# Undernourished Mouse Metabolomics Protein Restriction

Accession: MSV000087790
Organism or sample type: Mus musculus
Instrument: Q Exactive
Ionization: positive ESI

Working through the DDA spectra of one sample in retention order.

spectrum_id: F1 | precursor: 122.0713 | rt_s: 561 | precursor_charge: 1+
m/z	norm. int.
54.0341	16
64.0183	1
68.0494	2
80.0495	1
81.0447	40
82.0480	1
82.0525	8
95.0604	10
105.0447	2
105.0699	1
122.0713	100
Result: The ion is C6H8N3+. (p = 1.00).
Annotated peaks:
  54.0341 C3H4N+ (loss of C3H4N2)
  68.0494 C4H6N+ (loss of C2H2N2)
  81.0447 C4H5N2+ (loss of C2H3N)
  95.0604 C5H7N2+ (loss of HCN)
  105.0447 C6H5N2+ (loss of NH3)
  122.0713 C6H8N3+ precursor

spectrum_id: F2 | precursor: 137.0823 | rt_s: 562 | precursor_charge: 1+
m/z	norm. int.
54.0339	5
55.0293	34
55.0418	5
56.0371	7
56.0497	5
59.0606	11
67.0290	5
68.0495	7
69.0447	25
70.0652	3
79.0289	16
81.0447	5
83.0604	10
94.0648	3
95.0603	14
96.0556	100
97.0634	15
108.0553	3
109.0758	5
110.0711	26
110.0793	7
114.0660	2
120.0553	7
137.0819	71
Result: The ion is C6H9N4+. (p = 1.00).
Annotated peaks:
  54.0339 C3H4N+ (loss of C3H5N3)
  55.0293 C2H3N2+ (loss of C4H6N2)
  56.0497 C3H6N+ (loss of C3H3N3)
  59.0606 C2H7N2+ (loss of C4H2N2)
  67.0290 C3H3N2+ (loss of C3H6N2)
  68.0495 C4H6N+ (loss of C2H3N3)
  69.0447 C3H5N2+ (loss of C3H4N2)
  79.0289 C4H3N2+ (loss of C2H6N2)
  81.0447 C4H5N2+ (loss of C2H4N2)
  83.0604 C4H7N2+ (loss of C2H2N2)
  95.0603 C5H7N2+ (loss of CH2N2)
  96.0556 C4H6N3+ (loss of C2H3N)
  137.0819 C6H9N4+ precursor

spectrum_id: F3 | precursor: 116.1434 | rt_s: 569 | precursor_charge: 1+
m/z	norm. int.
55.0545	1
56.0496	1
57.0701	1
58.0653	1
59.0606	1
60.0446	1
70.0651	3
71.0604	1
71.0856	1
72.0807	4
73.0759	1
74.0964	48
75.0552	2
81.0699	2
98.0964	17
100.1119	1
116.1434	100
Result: Ion C7H18N+, likely [M+H]+ of C7H17N; structure open. (p = 0.98).
Annotated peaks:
  72.0807 C4H10N+ (loss of C3H8)
  74.0964 C4H12N+ (loss of C3H6)
  116.1434 C7H18N+ precursor
Ranked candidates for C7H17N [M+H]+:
  N,N-diethylpropan-2-amine, CCN(CC)C(C)C, p=0.10
  CCCN(CC)CC, p=0.06
  other, p=0.84

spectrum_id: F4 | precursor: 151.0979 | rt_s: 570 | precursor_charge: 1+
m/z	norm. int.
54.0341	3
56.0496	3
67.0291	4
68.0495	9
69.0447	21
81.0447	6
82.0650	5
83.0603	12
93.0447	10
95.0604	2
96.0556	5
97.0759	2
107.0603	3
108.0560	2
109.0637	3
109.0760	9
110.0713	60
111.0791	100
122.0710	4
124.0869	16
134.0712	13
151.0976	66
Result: The ion is C7H11N4+. (p = 0.99).
Annotated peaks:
  68.0495 C4H6N+ (loss of C3H5N3)
  69.0447 C3H5N2+ (loss of C4H6N2)
  81.0447 C4H5N2+ (loss of C3H6N2)
  82.0650 C5H8N+ (loss of C2H3N3)
  83.0603 C4H7N2+ (loss of C3H4N2)
  93.0447 C5H5N2+ (loss of C2H6N2)
  96.0556 C4H6N3+ (loss of C3H5N)
  109.0760 C6H9N2+ (loss of CH2N2)
  110.0713 C5H8N3+ (loss of C2H3N)
  151.0976 C7H11N4+ precursor

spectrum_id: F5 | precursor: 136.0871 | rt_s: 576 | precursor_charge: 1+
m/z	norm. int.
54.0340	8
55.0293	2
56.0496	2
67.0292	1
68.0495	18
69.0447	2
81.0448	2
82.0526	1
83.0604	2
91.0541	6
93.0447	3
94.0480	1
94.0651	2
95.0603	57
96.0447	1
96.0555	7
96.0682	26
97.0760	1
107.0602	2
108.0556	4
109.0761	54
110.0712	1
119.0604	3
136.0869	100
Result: The ion is C7H10N3+. (p = 1.00).
Annotated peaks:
  54.0340 C3H4N+ (loss of C4H6N2)
  68.0495 C4H6N+ (loss of C3H4N2)
  81.0448 C4H5N2+ (loss of C3H5N)
  83.0604 C4H7N2+ (loss of C3H3N)
  93.0447 C5H5N2+ (loss of C2H5N)
  95.0603 C5H7N2+ (loss of C2H3N)
  96.0555 C4H6N3+ (loss of C3H4)
  108.0556 C5H6N3+ (loss of C2H4)
  109.0761 C6H9N2+ (loss of HCN)
  119.0604 C7H7N2+ (loss of NH3)
  136.0869 C7H10N3+ precursor

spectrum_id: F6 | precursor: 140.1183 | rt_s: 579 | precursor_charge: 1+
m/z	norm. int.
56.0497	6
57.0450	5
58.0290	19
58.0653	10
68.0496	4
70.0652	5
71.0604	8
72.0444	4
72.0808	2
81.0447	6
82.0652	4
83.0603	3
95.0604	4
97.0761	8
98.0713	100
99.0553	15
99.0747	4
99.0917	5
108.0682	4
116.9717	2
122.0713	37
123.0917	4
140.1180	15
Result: The ion is C7H14N3+. (p = 1.00).
Annotated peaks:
  56.0497 C3H6N+ (loss of C4H8N2)
  57.0450 C2H5N2+ (loss of C5H9N)
  58.0653 C3H8N+ (loss of C4H6N2)
  70.0652 C4H8N+ (loss of C3H6N2)
  71.0604 C3H7N2+ (loss of C4H7N)
  81.0447 C4H5N2+ (loss of C3H9N)
  82.0652 C5H8N+ (loss of C2H6N2)
  95.0604 C5H7N2+ (loss of C2H7N)
  97.0761 C5H9N2+ (loss of C2H5N)
  98.0713 C4H8N3+ (loss of C3H6)
  99.0917 C5H11N2+ (loss of C2H3N)
  123.0917 C7H11N2+ (loss of NH3)
  140.1180 C7H14N3+ precursor

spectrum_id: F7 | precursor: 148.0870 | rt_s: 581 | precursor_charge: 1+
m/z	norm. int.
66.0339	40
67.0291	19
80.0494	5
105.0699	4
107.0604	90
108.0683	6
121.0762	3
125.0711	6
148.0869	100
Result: The ion is C8H10N3+. (p = 1.00).
Annotated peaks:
  66.0339 C4H4N+ (loss of C4H6N2)
  67.0291 C3H3N2+ (loss of C5H7N)
  80.0494 C5H6N+ (loss of C3H4N2)
  107.0604 C6H7N2+ (loss of C2H3N)
  148.0869 C8H10N3+ precursor

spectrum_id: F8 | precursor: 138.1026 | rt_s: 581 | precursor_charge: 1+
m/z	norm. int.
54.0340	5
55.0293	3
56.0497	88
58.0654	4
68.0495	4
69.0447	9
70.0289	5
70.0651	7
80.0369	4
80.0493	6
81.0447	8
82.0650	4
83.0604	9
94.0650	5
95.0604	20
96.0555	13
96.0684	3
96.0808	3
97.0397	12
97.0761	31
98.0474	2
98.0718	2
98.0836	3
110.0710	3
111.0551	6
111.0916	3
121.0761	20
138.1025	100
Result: The ion is C7H12N3+. (p = 1.00).
Annotated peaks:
  54.0340 C3H4N+ (loss of C4H8N2)
  56.0497 C3H6N+ (loss of C4H6N2)
  58.0654 C3H8N+ (loss of C4H4N2)
  68.0495 C4H6N+ (loss of C3H6N2)
  69.0447 C3H5N2+ (loss of C4H7N)
  70.0651 C4H8N+ (loss of C3H4N2)
  80.0493 C5H6N+ (loss of C2H6N2)
  81.0447 C4H5N2+ (loss of C3H7N)
  82.0650 C5H8N+ (loss of C2H4N2)
  83.0604 C4H7N2+ (loss of C3H5N)
  94.0650 C6H8N+ (loss of CH4N2)
  95.0604 C5H7N2+ (loss of C2H5N)
  96.0555 C4H6N3+ (loss of C3H6)
  97.0761 C5H9N2+ (loss of C2H3N)
  121.0761 C7H9N2+ (loss of NH3)
  138.1025 C7H12N3+ precursor

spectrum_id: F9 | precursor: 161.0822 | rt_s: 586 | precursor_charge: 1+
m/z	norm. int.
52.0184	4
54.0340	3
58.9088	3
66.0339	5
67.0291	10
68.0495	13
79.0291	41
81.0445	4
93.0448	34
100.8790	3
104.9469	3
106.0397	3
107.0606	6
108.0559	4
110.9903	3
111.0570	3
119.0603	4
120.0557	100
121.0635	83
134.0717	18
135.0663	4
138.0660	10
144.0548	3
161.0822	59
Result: The ion is C8H9N4+. (p = 0.92).
Annotated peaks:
  66.0339 C4H4N+ (loss of C4H5N3)
  67.0291 C3H3N2+ (loss of C5H6N2)
  68.0495 C4H6N+ (loss of C4H3N3)
  79.0291 C4H3N2+ (loss of C4H6N2)
  81.0445 C4H5N2+ (loss of C4H4N2)
  93.0448 C5H5N2+ (loss of C3H4N2)
  107.0606 C6H7N2+ (loss of C2H2N2)
  120.0557 C6H6N3+ (loss of C2H3N)
  121.0635 C6H7N3+•
  134.0717 C7H8N3+ (loss of HCN)
  161.0822 C8H9N4+ precursor

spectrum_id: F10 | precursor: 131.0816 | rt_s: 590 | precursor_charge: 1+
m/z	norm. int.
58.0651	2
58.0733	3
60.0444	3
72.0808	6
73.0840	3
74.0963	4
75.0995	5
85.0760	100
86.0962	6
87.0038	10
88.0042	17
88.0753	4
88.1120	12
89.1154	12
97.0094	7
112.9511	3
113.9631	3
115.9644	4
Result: Ion C5H11N2O2+, likely [M+H]+ of C5H10N2O2; structure open. Likely class: Carboxylic acids and derivatives. (p = 0.92).
Annotated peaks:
  72.0808 C4H10N+ (loss of CHNO2)
  85.0760 C4H9N2+ (loss of CH2O2)
Ranked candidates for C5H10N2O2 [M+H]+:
  O=C(O)C1CCCNN1, p=0.15
  1-amino-l-proline, NN1CCCC1C(=O)O, p=0.10
  piperazine-2-carboxylic acid, O=C(O)C1CNCCN1, p=0.08
  other, p=0.67

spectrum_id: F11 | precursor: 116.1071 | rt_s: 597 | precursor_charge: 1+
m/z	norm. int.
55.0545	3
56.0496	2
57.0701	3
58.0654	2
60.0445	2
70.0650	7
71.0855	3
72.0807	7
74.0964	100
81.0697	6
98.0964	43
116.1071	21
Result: The ion is C6H14NO+. (p = 1.00).
Annotated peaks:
  70.0650 C4H8N+ (loss of C2H6O)
  72.0807 C4H10N+ (loss of C2H4O)
  74.0964 C4H12N+ (loss of C2H2O)
  81.0697 C6H9+ (loss of H2O + NH3)
  98.0964 C6H12N+ (loss of H2O)
  116.1071 C6H14NO+ precursor
